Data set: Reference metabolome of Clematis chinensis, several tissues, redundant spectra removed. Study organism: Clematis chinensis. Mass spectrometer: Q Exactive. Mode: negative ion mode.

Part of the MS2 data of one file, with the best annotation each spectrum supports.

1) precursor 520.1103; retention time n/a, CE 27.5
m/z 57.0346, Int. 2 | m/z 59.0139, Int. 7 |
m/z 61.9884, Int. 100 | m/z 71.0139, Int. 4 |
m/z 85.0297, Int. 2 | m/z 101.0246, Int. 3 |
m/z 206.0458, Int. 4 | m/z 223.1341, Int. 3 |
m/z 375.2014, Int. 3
Precursor ion composition C23H22NO13-; no structure assigned.
Fragment ions: 59.0139 = C2H3O2-

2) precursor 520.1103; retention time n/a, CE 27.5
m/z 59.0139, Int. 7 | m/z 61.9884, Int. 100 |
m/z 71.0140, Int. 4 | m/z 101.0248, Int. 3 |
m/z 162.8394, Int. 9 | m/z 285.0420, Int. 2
Not annotated.

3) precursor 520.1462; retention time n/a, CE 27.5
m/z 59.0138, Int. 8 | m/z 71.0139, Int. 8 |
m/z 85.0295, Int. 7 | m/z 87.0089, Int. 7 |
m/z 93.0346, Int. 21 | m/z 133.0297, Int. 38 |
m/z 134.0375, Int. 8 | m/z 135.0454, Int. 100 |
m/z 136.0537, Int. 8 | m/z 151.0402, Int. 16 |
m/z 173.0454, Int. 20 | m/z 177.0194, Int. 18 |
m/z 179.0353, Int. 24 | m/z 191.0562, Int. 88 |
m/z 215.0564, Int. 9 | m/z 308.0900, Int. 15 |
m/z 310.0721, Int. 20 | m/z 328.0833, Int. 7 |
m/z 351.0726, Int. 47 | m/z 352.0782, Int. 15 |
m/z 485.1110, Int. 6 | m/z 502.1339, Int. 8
Ion C24H26NO12-, likely [M-H]- of C24H27NO12; structure open. Likely class: Organooxygen compounds.
Fragment ions: 502.1339 = C24H24NO11- | 485.1110 = C24H21O11- | 351.0726 = C16H15O9- | 328.0833 = C17H14NO6- | 310.0721 = C17H12NO5- | 308.0900 = C15H16O7-• | 215.0564 = C9H11O6- | 191.0562 = C7H11O6- | 179.0353 = C9H7O4- | 177.0194 = C9H5O4- | 173.0454 = C7H9O5- | 151.0402 = C8H7O3- | 135.0454 = C8H7O2- | 133.0297 = C8H5O2- | 93.0346 = C6H5O- | 87.0089 = C3H3O3- | 85.0295 = C4H5O2- | 71.0139 = C3H3O2- | 59.0138 = C2H3O2-
